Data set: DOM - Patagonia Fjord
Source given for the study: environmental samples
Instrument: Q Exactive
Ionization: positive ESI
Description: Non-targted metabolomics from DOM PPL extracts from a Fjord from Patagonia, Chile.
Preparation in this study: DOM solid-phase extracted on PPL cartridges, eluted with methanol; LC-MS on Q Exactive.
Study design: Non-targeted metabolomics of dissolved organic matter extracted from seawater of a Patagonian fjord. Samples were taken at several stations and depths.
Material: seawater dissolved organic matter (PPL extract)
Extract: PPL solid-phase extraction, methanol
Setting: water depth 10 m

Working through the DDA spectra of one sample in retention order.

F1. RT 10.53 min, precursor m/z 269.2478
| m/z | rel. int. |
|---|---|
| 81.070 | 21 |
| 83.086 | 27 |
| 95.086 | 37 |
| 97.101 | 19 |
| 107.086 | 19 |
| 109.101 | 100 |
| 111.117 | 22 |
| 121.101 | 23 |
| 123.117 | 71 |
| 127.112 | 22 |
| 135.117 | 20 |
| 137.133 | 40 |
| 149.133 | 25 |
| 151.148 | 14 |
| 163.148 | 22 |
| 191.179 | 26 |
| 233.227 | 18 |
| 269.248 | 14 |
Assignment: Likely formula C17H32O2 ([M+H]+, ion C17H33O2+). Confidence 0.83.
Peaks:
- 81.070 C6H9+ loss of C11H24O2
- 83.086 C6H11+ loss of C11H22O2
- 95.086 C7H11+ loss of C10H22O2
- 97.101 C7H13+ loss of C10H20O2
- 107.086 C8H11+ loss of C9H22O2
- 109.101 C8H13+ loss of C9H20O2
- 111.117 C8H15+ loss of C9H18O2
- 123.117 C9H15+ loss of C8H18O2
- 127.112 C8H15O+ loss of C9H18O
- 135.117 C10H15+ loss of C7H18O2
- 137.133 C10H17+ loss of C7H16O2
- 151.148 C11H19+ loss of C6H14O2
- 191.179 C14H23+ loss of C3H10O2
- 233.227 C17H29+ loss of 2 H2O
- 269.248 C17H33O2+ precursor

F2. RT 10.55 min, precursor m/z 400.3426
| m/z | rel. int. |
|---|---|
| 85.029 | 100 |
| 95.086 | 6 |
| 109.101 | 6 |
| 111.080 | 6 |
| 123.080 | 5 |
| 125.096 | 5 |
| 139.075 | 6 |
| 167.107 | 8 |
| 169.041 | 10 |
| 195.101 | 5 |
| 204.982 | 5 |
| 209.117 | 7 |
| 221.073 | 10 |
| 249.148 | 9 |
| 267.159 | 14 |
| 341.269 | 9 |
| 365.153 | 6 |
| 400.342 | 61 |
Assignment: acylcarnitine; CAR 16:0; C23H45NO4; [M+H]+.
Peaks:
- 85.029 C4H5O2+
- 95.086 C7H11+
- 109.101 C8H13+
- 111.080 C7H11O+
- 139.075 C8H11O2+
- 167.107 C10H15O2+
- 195.101 C11H15O3+
- 209.117 C12H17O3+ loss of C11H29NO
- 341.269 C20H37O4+ loss of C3H9N
- 400.342 C23H46NO4+ precursor

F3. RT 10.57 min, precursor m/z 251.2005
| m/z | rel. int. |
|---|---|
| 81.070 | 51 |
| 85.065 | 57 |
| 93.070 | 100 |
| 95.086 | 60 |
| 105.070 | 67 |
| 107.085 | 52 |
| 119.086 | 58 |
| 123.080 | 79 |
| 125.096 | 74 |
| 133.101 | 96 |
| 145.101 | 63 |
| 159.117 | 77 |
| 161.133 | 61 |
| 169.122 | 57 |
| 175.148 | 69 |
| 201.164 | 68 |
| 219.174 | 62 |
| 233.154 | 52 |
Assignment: The ion is C16H27O2+. Confidence 1.00.
Peaks:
- 81.070 C6H9+ loss of C10H18O2
- 85.065 C5H9O+ loss of C11H18O
- 93.070 C7H9+ loss of C9H18O2
- 95.086 C7H11+ loss of C9H16O2
- 105.070 C8H9+ loss of C8H18O2
- 107.085 C8H11+ loss of C8H16O2
- 119.086 C9H11+ loss of C7H16O2
- 161.133 C12H17+ loss of C4H10O2
- 169.122 C10H17O2+ loss of C6H10
- 175.148 C13H19+ loss of C3H8O2
- 201.164 C15H21+ loss of CH6O2
- 219.174 C15H23O+ loss of CH4O

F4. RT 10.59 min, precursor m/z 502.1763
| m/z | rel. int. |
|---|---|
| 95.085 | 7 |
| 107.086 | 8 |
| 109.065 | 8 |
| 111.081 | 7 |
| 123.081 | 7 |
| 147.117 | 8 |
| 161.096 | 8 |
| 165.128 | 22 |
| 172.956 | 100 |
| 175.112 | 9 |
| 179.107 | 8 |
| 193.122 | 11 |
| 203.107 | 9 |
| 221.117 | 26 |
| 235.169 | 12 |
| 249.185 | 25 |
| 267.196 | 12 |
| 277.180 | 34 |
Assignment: Likely formula C24H30Cl2O6 ([M+NH4]+, ion C24H34Cl2NO6+). Class: Prenol lipids. Confidence 0.94.
Peaks:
- 95.085 C7H11+
- 107.086 C8H11+
- 109.065 C7H9O+
- 111.081 C7H11O+
- 147.117 C11H15+
- 161.096 C11H13O+
- 165.128 C11H17O+
- 172.956 C7H3Cl2O+
- 175.112 C12H15O+
- 179.107 C11H15O2+
- 193.122 C12H17O2+
- 203.107 C13H15O2+
- 221.117 C13H17O3+
- 235.169 C15H23O2+
- 249.185 C16H25O2+
- 267.196 C16H27O3+
- 277.180 C17H25O3+

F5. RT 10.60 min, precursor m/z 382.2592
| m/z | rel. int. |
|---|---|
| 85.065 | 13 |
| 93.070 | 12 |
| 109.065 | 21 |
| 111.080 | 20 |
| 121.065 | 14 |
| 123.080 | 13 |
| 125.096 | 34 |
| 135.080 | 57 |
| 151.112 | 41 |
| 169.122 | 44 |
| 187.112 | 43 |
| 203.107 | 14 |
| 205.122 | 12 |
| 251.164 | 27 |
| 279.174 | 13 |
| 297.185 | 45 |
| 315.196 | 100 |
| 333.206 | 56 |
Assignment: The ion is C21H36NO5+. Confidence 0.99.
Peaks:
- 85.065 C5H9O+
- 93.070 C7H9+
- 109.065 C7H9O+
- 111.080 C7H11O+
- 121.065 C8H9O+
- 151.112 C10H15O+
- 169.122 C10H17O2+
- 187.112 C13H15O+ loss of C8H21NO4
- 203.107 C13H15O2+ loss of C8H21NO3
- 205.122 C13H17O2+ loss of C8H19NO3
- 251.164 C15H23O3+ loss of C6H13NO2
- 279.174 C20H23O+ loss of CH13NO4
- 297.185 C20H25O2+ loss of CH11NO3
- 315.196 C20H27O3+ loss of CH9NO2
- 333.206 C20H29O4+ loss of CH7NO

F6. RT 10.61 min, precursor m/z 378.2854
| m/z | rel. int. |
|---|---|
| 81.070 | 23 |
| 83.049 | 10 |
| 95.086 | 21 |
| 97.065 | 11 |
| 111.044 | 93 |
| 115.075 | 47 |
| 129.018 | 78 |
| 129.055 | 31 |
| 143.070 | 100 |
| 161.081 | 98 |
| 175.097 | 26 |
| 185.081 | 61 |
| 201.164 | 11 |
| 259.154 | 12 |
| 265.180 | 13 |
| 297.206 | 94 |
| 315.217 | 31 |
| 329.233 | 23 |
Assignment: Likely formula C19H36O6 ([M+NH4]+, ion C19H40NO6+). Confidence 0.94.
Peaks:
- 81.070 C6H9+
- 83.049 C5H7O+
- 95.086 C7H11+
- 97.065 C6H9O+
- 111.044 C6H7O2+
- 115.075 C6H11O2+
- 129.018 C5H5O4+
- 129.055 C6H9O3+
- 143.070 C7H11O3+
- 161.081 C7H13O4+
- 175.097 C8H15O4+
- 185.081 C9H13O4+ loss of C10H27NO2
- 201.164 C15H21+ loss of C4H19NO6
- 265.180 C16H25O3+ loss of C3H15NO3
- 297.206 C17H29O4+ loss of C2H11NO2
- 315.217 C17H31O5+ loss of C2H9NO
- 329.233 C18H33O5+ loss of CH7NO

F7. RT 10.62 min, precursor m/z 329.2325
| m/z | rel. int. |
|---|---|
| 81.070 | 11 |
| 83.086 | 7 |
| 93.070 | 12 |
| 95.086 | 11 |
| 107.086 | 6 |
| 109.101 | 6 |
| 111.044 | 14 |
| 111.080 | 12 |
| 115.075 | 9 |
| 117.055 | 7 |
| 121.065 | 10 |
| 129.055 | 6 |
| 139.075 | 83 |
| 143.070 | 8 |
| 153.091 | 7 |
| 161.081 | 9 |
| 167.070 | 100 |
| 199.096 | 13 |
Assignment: The ion is C18H33O5+. Confidence 0.99. Co-elutes with F6, which gives this ion as a fragment: possibly formed in the source.
Peaks:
- 81.070 C6H9+
- 83.086 C6H11+
- 93.070 C7H9+
- 95.086 C7H11+
- 107.086 C8H11+
- 109.101 C8H13+
- 111.044 C6H7O2+
- 111.080 C7H11O+
- 115.075 C6H11O2+
- 117.055 C5H9O3+
- 121.065 C8H9O+
- 129.055 C6H9O3+
- 139.075 C8H11O2+ loss of C10H22O3
- 143.070 C7H11O3+ loss of C11H22O2
- 153.091 C9H13O2+ loss of C9H20O3
- 161.081 C7H13O4+ loss of C11H20O
- 167.070 C9H11O3+ loss of C9H22O2
- 199.096 C10H15O4+ loss of C8H18O

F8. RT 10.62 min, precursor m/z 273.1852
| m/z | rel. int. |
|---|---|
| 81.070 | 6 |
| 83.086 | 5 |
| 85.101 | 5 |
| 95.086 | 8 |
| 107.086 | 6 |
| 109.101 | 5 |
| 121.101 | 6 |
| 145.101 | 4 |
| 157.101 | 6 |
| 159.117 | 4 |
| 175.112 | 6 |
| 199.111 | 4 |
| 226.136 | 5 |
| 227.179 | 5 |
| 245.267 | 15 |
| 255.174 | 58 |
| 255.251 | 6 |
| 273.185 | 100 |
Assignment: The ion is C18H25O2+. Confidence 0.99.
Peaks:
- 81.070 C6H9+ loss of C12H16O2
- 83.086 C6H11+ loss of C12H14O2
- 85.101 C6H13+ loss of C12H12O2
- 95.086 C7H11+ loss of C11H14O2
- 107.086 C8H11+ loss of C10H14O2
- 109.101 C8H13+ loss of C10H12O2
- 145.101 C11H13+ loss of C7H12O2
- 157.101 C12H13+ loss of C6H12O2
- 159.117 C12H15+ loss of C6H10O2
- 175.112 C12H15O+ loss of C6H10O
- 199.111 C14H15O+ loss of C4H10O
- 227.179 C17H23+ loss of CH2O2
- 255.174 C18H23O+ loss of H2O
- 273.185 C18H25O2+ precursor

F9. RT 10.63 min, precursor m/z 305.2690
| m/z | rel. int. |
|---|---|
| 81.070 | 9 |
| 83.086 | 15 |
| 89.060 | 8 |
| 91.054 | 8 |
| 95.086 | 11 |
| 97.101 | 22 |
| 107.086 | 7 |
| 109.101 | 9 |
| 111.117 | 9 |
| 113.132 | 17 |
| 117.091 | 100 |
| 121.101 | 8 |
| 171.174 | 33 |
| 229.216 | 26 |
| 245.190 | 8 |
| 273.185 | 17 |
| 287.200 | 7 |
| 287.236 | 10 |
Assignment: Likely formula C17H36O4 ([M+H]+, ion C17H37O4+). Confidence 0.99.
Peaks:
- 81.070 C6H9+
- 83.086 C6H11+
- 91.054 C7H7+
- 95.086 C7H11+
- 97.101 C7H13+
- 107.086 C8H11+ loss of C9H26O4
- 109.101 C8H13+ loss of C9H24O4
- 111.117 C8H15+ loss of C9H22O4
- 113.132 C8H17+ loss of C9H20O4
- 117.091 C6H13O2+ loss of C11H24O2
- 171.174 C11H23O+ loss of C6H14O3
- 229.216 C14H29O2+ loss of C3H8O2

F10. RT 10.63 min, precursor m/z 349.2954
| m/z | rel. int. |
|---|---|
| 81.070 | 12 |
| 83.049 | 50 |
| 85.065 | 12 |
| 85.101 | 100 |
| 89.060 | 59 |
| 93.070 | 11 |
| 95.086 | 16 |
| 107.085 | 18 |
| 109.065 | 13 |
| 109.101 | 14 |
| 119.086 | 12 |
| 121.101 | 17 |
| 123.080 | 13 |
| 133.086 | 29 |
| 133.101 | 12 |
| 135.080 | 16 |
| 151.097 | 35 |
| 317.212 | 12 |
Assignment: Likely formula C19H40O5 ([M+H]+, ion C19H41O5+). Class: Organooxygen compounds. Confidence 0.96.
Peaks:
- 81.070 C6H9+
- 83.049 C5H7O+
- 85.065 C5H9O+
- 85.101 C6H13+
- 93.070 C7H9+
- 95.086 C7H11+
- 107.085 C8H11+
- 109.065 C7H9O+
- 109.101 C8H13+
- 119.086 C9H11+
- 151.097 C6H15O4+ loss of C13H26O
Chance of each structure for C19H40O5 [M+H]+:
- 2-[2-[2-(2-undecoxyethoxy)ethoxy]ethoxy]ethanol, CCCCCCCCCCCOCCOCCOCCOCCO (0.11)
- other (0.89)

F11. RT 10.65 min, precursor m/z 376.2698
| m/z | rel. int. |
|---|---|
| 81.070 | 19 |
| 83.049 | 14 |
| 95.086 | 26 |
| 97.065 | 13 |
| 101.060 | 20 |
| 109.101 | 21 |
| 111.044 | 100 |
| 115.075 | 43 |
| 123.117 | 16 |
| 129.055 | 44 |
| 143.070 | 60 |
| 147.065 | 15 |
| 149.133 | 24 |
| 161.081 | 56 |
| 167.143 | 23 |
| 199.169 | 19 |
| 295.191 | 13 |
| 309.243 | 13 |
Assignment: Likely formula C19H34O6 ([M+NH4]+, ion C19H38NO6+). Class: Fatty Acyls. Confidence 0.98.
Peaks:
- 81.070 C6H9+
- 83.049 C5H7O+
- 95.086 C7H11+
- 97.065 C6H9O+
- 101.060 C5H9O2+
- 109.101 C8H13+
- 111.044 C6H7O2+
- 115.075 C6H11O2+
- 123.117 C9H15+
- 129.055 C6H9O3+
- 143.070 C7H11O3+
- 147.065 C6H11O4+
- 149.133 C11H17+
- 161.081 C7H13O4+
- 167.143 C11H19O+
- 199.169 C12H23O2+ loss of C7H15NO4
- 295.191 C17H27O4+ loss of C2H11NO2

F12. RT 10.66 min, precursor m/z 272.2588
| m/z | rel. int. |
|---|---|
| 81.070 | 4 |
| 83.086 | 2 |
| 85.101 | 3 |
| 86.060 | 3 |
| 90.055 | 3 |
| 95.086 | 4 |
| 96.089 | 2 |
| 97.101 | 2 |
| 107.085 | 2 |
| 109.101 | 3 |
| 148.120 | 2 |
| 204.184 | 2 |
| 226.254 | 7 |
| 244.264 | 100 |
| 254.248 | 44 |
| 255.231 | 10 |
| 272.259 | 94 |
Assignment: Likely formula C16H33NO2 ([M+H]+, ion C16H34NO2+). Confidence 0.81.
Peaks:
- 226.254 C15H32N+ loss of CH2O2
- 244.264 C15H34NO+ loss of CO
- 254.248 C16H32NO+ loss of H2O
- 255.231 C16H31O2+ loss of NH3
- 272.259 C16H34NO2+ precursor

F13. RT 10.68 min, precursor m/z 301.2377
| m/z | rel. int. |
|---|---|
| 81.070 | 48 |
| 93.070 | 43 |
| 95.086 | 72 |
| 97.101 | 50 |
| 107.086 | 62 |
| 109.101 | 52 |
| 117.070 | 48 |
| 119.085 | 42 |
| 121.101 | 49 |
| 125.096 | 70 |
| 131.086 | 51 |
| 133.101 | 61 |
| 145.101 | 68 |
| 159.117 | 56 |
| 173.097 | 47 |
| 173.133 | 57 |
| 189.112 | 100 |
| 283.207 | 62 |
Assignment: Likely formula C17H32O4 ([M+H]+, ion C17H33O4+). Confidence 0.96.
Peaks:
- 81.070 C6H9+
- 93.070 C7H9+
- 95.086 C7H11+
- 97.101 C7H13+
- 107.086 C8H11+ loss of C9H22O4
- 109.101 C8H13+ loss of C9H20O4
- 117.070 C9H9+ loss of C8H24O4
- 119.085 C9H11+ loss of C8H22O4
- 131.086 C10H11+ loss of C7H22O4
- 145.101 C11H13+ loss of C6H20O4
- 159.117 C12H15+ loss of C5H18O4
- 189.112 C9H17O4+ loss of C8H16

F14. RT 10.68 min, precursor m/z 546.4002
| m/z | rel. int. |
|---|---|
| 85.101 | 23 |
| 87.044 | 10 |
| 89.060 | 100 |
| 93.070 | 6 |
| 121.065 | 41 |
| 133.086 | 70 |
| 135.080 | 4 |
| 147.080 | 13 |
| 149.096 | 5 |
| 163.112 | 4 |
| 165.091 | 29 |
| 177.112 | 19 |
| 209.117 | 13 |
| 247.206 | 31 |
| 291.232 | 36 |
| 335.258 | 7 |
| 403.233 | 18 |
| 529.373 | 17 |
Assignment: The ion is C29H56NO8+. Class: Benzene and substituted derivatives. Confidence 1.00.
Peaks:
- 85.101 C6H13+
- 87.044 C4H7O2+
- 93.070 C7H9+
- 121.065 C8H9O+
- 147.080 C10H11O+
- 163.112 C11H15O+
- 165.091 C10H13O2+
- 209.117 C12H17O3+
- 247.206 C17H27O+
- 291.232 C19H31O2+
- 403.233 C20H35O8+ loss of C9H21N
- 529.373 C29H53O8+ loss of NH3

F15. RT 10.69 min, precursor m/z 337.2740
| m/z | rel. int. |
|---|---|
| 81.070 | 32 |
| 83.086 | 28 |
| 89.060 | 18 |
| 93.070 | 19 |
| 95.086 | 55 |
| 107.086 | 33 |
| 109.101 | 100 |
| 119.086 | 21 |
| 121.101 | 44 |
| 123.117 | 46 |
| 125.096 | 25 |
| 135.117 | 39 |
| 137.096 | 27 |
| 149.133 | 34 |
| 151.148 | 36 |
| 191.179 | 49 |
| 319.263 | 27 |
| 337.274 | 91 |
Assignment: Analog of FA 20:3; mass difference +30.0106, +CH2O. Likely C21H36O3, observed as [M+H]+. Treat the relationship as a lead only.
Peaks:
- 81.070 C6H9+
- 83.086 C6H11+
- 93.070 C7H9+
- 95.086 C7H11+
- 107.086 C8H11+
- 109.101 C8H13+
- 119.086 C9H11+
- 123.117 C9H15+
- 135.117 C10H15+
- 137.096 C9H13O+
- 149.133 C11H17+ loss of C10H20O3
- 151.148 C11H19+ loss of C10H18O3
- 319.263 C21H35O2+ loss of H2O
- 337.274 C21H37O3+ precursor

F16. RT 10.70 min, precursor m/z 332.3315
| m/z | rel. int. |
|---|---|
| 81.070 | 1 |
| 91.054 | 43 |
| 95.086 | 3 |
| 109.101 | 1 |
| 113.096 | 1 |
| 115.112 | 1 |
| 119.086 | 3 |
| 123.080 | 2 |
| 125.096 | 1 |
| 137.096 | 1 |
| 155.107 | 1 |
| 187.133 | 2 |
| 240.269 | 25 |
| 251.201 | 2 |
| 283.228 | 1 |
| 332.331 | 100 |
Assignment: [M]+ of C23H42N: Benzyl-dimethyl-tetradecylammonium, CCCCCCCCCCCCCC[N+](C)(C)Cc1ccccc1, or an isomer much like it. Class: Benzene and substituted derivatives. Confidence 0.95.
Peaks:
- 91.054 C7H7+
- 95.086 C7H11+
- 119.086 C9H11+
- 240.269 C16H34N+ loss of C7H8
- 332.331 C23H42N+ precursor
Chance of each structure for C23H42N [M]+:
- Benzyl-dimethyl-tetradecylammonium, CCCCCCCCCCCCCC[N+](C)(C)Cc1ccccc1 (0.95)
- other (0.05)

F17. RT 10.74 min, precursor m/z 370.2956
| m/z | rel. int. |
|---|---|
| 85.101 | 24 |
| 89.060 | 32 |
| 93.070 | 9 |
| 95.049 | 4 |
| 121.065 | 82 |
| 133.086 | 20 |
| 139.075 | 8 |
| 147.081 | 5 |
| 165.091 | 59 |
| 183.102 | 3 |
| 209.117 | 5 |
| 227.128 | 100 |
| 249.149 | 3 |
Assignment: Likely formula C21H36O4 ([M+NH4]+, ion C21H40NO4+). Class: Phenol ethers. Confidence 0.99.
Peaks:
- 85.101 C6H13+
- 93.070 C7H9+
- 121.065 C8H9O+
- 139.075 C8H11O2+
- 147.081 C10H11O+
- 165.091 C10H13O2+
- 227.128 C12H19O4+ loss of C9H21N
Chance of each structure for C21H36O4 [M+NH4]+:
- CCCCCCC(C)(C)c1ccc(OCCOCCOCCO)cc1 (0.29)
- other (0.71)

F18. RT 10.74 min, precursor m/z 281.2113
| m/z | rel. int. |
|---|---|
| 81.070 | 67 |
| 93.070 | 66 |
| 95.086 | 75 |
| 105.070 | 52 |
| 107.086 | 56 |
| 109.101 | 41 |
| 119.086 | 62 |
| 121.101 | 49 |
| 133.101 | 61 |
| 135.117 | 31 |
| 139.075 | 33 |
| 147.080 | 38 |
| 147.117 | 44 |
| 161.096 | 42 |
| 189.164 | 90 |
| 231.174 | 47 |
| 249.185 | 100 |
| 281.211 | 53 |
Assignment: The ion is C17H29O3+. Confidence 1.00.
Peaks:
- 81.070 C6H9+
- 93.070 C7H9+ loss of C10H20O3
- 95.086 C7H11+ loss of C10H18O3
- 105.070 C8H9+ loss of C9H20O3
- 107.086 C8H11+ loss of C9H18O3
- 109.101 C8H13+ loss of C9H16O3
- 119.086 C9H11+ loss of C8H18O3
- 135.117 C10H15+ loss of C7H14O3
- 139.075 C8H11O2+ loss of C9H18O
- 147.080 C10H11O+ loss of C7H18O2
- 147.117 C11H15+ loss of C6H14O3
- 189.164 C14H21+ loss of C3H8O3
- 231.174 C16H23O+ loss of CH6O2
- 249.185 C16H25O2+ loss of CH4O
- 281.211 C17H29O3+ precursor

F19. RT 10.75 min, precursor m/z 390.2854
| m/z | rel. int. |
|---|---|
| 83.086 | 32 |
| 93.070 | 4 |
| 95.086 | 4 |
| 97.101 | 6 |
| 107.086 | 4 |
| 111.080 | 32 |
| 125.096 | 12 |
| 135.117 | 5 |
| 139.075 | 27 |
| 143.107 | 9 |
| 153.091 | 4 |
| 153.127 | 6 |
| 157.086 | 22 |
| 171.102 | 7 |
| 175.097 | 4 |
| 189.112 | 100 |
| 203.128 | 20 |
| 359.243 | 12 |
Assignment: The ion is C20H40NO6+. Confidence 0.99.
Peaks:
- 83.086 C6H11+
- 93.070 C7H9+
- 97.101 C7H13+
- 107.086 C8H11+
- 111.080 C7H11O+
- 135.117 C10H15+
- 139.075 C8H11O2+
- 143.107 C8H15O2+
- 153.127 C10H17O+
- 157.086 C8H13O3+
- 171.102 C9H15O3+
- 189.112 C9H17O4+
- 203.128 C10H19O4+ loss of C10H21NO2
- 359.243 C19H35O6+ loss of CH5N

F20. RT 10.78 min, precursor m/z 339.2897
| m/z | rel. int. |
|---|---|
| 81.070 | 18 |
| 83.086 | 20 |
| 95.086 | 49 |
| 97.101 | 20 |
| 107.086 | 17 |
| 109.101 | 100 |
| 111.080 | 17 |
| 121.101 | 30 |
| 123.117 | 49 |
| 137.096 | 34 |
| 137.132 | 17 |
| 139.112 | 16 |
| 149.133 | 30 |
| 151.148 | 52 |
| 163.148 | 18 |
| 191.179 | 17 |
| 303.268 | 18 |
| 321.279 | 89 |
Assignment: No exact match. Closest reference: FA 18:2 ([M+H]+ 281.2475), shifted by +58.0419 (+C3H6O). So [M+H]+ of C21H38O3. The formula is firmer than the structure.
Peaks:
- 81.070 C6H9+
- 83.086 C6H11+
- 95.086 C7H11+
- 97.101 C7H13+
- 107.086 C8H11+
- 109.101 C8H13+
- 111.080 C7H11O+
- 123.117 C9H15+
- 137.096 C9H13O+
- 137.132 C10H17+
- 139.112 C9H15O+
- 149.133 C11H17+ loss of C10H22O3
- 151.148 C11H19+ loss of C10H20O3
- 163.148 C12H19+ loss of C9H20O3
- 303.268 C21H35O+ loss of 2 H2O
- 321.279 C21H37O2+ loss of H2O

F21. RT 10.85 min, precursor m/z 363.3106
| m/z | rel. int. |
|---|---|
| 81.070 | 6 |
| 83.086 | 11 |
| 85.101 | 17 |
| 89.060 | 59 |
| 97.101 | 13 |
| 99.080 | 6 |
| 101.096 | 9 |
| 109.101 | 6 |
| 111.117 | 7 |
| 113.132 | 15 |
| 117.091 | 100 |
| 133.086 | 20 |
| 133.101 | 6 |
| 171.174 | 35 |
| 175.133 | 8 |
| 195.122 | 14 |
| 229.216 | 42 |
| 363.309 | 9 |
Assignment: Likely formula C20H42O5 ([M+H]+, ion C20H43O5+). Class: Organooxygen compounds. Confidence 0.98.
Peaks:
- 81.070 C6H9+
- 83.086 C6H11+
- 85.101 C6H13+
- 97.101 C7H13+
- 99.080 C6H11O+
- 101.096 C6H13O+
- 109.101 C8H13+
- 111.117 C8H15+
- 113.132 C8H17+
- 117.091 C6H13O2+
- 171.174 C11H23O+ loss of C9H20O4
- 175.133 C9H19O3+ loss of C11H24O2
- 195.122 C8H19O5+ loss of C12H24
- 229.216 C14H29O2+ loss of C6H14O3
- 363.309 C20H43O5+ precursor

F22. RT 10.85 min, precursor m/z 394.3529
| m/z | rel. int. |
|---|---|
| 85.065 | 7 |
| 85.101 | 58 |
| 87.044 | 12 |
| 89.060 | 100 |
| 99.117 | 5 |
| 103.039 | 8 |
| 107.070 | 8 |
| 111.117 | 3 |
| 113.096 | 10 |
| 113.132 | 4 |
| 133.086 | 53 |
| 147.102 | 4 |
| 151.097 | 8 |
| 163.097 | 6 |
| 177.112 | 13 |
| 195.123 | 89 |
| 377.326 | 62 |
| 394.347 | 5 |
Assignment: Likely formula C21H44O5 ([M+NH4]+, ion C21H48NO5+). Class: Organooxygen compounds. Confidence 0.99.
Peaks:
- 85.065 C5H9O+
- 85.101 C6H13+
- 87.044 C4H7O2+
- 99.117 C7H15+
- 103.039 C4H7O3+
- 107.070 C4H11O3+
- 113.096 C7H13O+
- 113.132 C8H17+
- 151.097 C6H15O4+
- 163.097 C7H15O4+
- 195.123 C8H19O5+ loss of C13H29N
- 377.326 C21H45O5+ loss of NH3
Chance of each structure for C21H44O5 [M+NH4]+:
- 2-[2-[2-(2-tridecoxyethoxy)ethoxy]ethoxy]ethanol, CCCCCCCCCCCCCOCCOCCOCCOCCO (0.39)
- 2-[2-[2-[2-(11-methyldodecoxy)ethoxy]ethoxy]ethoxy]ethanol, CC(C)CCCCCCCCCCOCCOCCOCCOCCO (0.11)
- CCCCCCCCCC(C)CCOCCOCCOCCOCCO (in silico) (0.03)
- other (0.47)

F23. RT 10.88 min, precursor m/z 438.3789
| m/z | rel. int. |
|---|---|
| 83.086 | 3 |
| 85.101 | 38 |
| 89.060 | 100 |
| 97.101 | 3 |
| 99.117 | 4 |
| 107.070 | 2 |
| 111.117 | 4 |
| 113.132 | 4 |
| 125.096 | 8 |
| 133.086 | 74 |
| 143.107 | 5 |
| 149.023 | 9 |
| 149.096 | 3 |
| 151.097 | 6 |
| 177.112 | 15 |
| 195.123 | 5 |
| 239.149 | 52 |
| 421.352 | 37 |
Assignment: Likely formula C23H48O6 ([M+NH4]+, ion C23H52NO6+). Class: Organooxygen compounds. Confidence 0.98.
Peaks:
- 85.101 C6H13+
- 99.117 C7H15+
- 143.107 C8H15O2+
- 151.097 C6H15O4+
- 195.123 C8H19O5+
- 239.149 C10H23O6+ loss of C13H29N
- 421.352 C23H49O6+ loss of NH3
Chance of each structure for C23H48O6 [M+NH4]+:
- 2-[2-[2-[2-(2-tridecoxyethoxy)ethoxy]ethoxy]ethoxy]ethanol, CCCCCCCCCCCCCOCCOCCOCCOCCOCCO (0.30)
- other (0.70)

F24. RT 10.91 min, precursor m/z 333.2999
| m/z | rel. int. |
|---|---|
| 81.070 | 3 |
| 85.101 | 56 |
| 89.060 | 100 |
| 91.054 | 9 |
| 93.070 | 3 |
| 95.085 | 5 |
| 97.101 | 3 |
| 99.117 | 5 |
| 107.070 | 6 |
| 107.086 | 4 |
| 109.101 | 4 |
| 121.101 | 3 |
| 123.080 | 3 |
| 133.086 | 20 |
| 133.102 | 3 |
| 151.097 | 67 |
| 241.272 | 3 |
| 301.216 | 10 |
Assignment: The ion is C19H41O4+. Class: Organooxygen compounds. Confidence 1.00.
Peaks:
- 85.101 C6H13+
- 91.054 C7H7+
- 95.085 C7H11+
- 99.117 C7H15+
- 107.070 C4H11O3+
- 109.101 C8H13+
- 151.097 C6H15O4+ loss of C13H26

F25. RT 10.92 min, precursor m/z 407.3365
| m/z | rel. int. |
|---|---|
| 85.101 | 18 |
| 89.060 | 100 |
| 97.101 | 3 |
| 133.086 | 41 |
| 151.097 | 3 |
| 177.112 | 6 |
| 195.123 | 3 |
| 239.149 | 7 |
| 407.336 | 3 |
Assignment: Tentative: Laureth-5 (C22H46O6, [M+H]+), CCCCCCCCCCCCOCCOCCOCCOCCOCCO, or a close isomer. Chain isomers are possible. Class: Organic oxygen compounds / Organooxygen compounds.
Peaks:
- 85.101 C6H13+
- 97.101 C7H13+
- 151.097 C6H15O4+
- 195.123 C8H19O5+
- 239.149 C10H23O6+ loss of C12H24
- 407.336 C22H47O6+ precursor

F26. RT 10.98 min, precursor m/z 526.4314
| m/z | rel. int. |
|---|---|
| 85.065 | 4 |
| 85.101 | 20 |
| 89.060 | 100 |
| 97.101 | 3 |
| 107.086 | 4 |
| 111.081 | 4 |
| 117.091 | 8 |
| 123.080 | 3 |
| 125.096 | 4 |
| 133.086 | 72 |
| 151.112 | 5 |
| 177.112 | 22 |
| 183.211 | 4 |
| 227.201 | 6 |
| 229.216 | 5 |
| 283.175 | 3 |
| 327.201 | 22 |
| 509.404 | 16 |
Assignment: Likely formula C27H56O8 ([M+NH4]+, ion C27H60NO8+). Class: Organooxygen compounds. Confidence 0.94.
Peaks:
- 85.101 C6H13+
- 117.091 C6H13O2+
- 151.112 C10H15O+
- 227.201 C14H27O2+
- 229.216 C14H29O2+
- 327.201 C14H31O8+ loss of C13H29N
- 509.404 C27H57O8+ loss of NH3
Chance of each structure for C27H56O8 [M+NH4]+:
- CCCCCCCCCCCCCOCCOCCOCCOCCOCCOCCOCCO (0.19)
- CCCCCCCCCCCC(C)OCCOCCOCCOCCOCCOCCOCCO (in silico) (0.10)
- other (0.71)

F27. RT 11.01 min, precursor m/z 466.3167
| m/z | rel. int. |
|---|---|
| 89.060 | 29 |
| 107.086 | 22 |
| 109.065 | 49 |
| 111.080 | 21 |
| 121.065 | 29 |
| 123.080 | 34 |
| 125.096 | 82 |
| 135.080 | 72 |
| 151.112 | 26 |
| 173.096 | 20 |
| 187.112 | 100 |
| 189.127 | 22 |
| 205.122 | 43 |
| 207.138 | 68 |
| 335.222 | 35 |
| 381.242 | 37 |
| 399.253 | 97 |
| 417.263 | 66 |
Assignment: Likely formula C26H40O6 ([M+NH4]+, ion C26H44NO6+). Confidence 0.91.
Peaks:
- 107.086 C8H11+
- 109.065 C7H9O+
- 111.080 C7H11O+
- 121.065 C8H9O+
- 151.112 C10H15O+
- 173.096 C12H13O+
- 187.112 C13H15O+
- 189.127 C13H17O+
- 205.122 C13H17O2+
- 207.138 C13H19O2+
- 335.222 C20H31O4+ loss of C6H13NO2
- 381.242 C25H33O3+ loss of CH11NO3
- 399.253 C25H35O4+ loss of CH9NO2
- 417.263 C25H37O5+ loss of CH7NO

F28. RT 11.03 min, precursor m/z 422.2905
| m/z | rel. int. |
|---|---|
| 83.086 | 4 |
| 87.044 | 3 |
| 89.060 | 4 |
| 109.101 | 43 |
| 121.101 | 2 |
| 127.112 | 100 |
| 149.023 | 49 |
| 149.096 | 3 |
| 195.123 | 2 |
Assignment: Tentative composition C24H40NO5+. Confidence 0.86.
Peaks:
- 83.086 C6H11+
- 109.101 C8H13+
- 127.112 C8H15O+
- 149.023 C8H5O3+

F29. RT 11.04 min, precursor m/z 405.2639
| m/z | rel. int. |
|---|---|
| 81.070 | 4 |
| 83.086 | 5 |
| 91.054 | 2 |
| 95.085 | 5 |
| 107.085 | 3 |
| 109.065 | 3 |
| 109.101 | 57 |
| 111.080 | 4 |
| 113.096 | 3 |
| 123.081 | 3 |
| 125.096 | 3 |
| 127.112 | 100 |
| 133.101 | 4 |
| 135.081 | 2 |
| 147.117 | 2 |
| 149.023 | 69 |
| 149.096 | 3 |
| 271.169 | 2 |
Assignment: Likely formula C24H36O5 ([M+H]+, ion C24H37O5+). Class: Benzene and substituted derivatives. Confidence 0.96.
Peaks:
- 83.086 C6H11+
- 95.085 C7H11+
- 109.101 C8H13+
- 111.080 C7H11O+
- 127.112 C8H15O+
- 149.023 C8H5O3+
